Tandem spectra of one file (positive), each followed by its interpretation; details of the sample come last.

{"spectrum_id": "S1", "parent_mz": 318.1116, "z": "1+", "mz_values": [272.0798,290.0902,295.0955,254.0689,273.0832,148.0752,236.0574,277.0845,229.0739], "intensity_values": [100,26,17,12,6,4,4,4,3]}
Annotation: Unassigned. Retention time: 236 s.

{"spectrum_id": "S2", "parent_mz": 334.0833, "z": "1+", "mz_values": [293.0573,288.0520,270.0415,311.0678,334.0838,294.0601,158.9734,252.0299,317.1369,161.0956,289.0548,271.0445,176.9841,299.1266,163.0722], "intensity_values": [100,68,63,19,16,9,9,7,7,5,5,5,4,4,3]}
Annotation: No confident match or formula. Retention time: 237 s.

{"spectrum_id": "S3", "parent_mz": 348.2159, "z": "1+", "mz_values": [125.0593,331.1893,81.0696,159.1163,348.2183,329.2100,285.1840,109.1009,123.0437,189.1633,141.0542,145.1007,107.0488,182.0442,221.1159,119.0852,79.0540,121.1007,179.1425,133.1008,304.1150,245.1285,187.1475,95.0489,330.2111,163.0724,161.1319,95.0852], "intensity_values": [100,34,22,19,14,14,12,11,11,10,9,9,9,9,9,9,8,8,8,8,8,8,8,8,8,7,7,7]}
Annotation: Fragments: 331.1893 C20H27O4+, 159.1163 C12H15+, 125.0593 C7H9O2+, 81.0696 C6H9+. C20H30NO4+; most likely C20H26O4 as [M+NH4]+. No structure assigned. Retention time: 238 s.

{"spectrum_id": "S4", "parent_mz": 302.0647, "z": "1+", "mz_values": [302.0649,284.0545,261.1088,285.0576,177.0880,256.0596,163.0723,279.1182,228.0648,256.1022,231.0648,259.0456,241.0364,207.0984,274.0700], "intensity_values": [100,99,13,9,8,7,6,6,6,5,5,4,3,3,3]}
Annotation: Main product ions: 284.0545 C15H10NO5+, 256.0596 C14H10NO4+, 231.0648 C13H11O4+, 228.0648 C13H10NO3+. C15H12NO6+; most likely C15H11NO6 as [M+H]+. No structure assigned. Retention time: 240 s.

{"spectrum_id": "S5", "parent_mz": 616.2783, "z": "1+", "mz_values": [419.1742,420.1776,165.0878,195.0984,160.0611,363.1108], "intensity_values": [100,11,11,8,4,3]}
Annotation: No confident match or formula. Retention time: 240 s.

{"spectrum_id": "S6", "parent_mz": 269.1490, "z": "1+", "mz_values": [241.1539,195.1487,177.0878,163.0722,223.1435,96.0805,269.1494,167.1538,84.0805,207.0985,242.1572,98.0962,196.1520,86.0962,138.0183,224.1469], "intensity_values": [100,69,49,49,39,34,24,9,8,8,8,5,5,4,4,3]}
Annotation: Assigned ions: 241.1539 C12H21N2O3+, 223.1435 C12H19N2O2+, 195.1487 C11H19N2O+. C13H21N2O4+; most likely C13H20N2O4 as [M+H]+. No structure assigned. Retention time: 241 s.
Structure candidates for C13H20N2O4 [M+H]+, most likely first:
  Gramipiperazine B, CCC(C)C1NC(=O)C2CCCC(C(=O)O)N2C1=O 0.25
  CC(C)CC1NC(=O)C2CCCC(C(=O)O)N2C1=O (in silico) 0.03
  none of these 0.72

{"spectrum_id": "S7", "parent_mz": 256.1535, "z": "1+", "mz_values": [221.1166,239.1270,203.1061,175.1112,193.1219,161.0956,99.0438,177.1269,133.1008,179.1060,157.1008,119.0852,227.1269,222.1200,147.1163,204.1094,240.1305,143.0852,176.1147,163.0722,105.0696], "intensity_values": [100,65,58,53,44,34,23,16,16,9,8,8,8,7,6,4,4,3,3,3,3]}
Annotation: Fragments: 239.1270 C13H19O4+, 221.1166 C13H17O3+, 203.1061 C13H15O2+, 193.1219 C12H17O2+, 175.1112 C12H15O+, 161.0956 C11H13O+. C13H22NO4+; most likely C13H18O4 as [M+NH4]+. No structure assigned. Retention time: 243 s.
Structure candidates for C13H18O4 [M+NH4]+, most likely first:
  CC12CCC(O)(CC=CC3CC(=O)OC3C1)O2 0.06
  CC12CCC(=O)C(CCC(=O)O)C1CCC2=O 0.05
  none of these 0.89

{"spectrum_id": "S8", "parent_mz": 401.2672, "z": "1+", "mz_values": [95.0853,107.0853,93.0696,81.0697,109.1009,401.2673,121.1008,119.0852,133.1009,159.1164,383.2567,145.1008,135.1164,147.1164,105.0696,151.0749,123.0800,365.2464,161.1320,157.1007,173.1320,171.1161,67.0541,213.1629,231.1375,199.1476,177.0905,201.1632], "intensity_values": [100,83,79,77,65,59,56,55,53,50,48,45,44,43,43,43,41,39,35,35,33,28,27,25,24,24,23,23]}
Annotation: Fragments: 107.0853 C8H11+, 95.0853 C7H11+, 93.0696 C7H9+, 81.0697 C6H9+. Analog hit: terpestacin | CC1=CCC2(C)C(=O)C(=O)C(=C(C)CO)C2CCC(C)C(O)CCC(C)=CCC1 | [M+H]+ | delta -2.0157 | -H2. Likely C25H36O4, observed as [M+H]+. Suggests two fewer hydrogens (one more ring or double bond). The link is tentative. Retention time: 243 s.

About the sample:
Organism: Alternaria
Instrument: Q Exactive
Study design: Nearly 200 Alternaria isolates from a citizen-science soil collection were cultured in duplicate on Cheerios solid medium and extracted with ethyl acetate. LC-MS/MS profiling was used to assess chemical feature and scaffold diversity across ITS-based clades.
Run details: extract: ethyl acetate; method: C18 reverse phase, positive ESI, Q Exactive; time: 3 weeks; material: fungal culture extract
Dataset: Chemical and Genetic Fungal Diversity
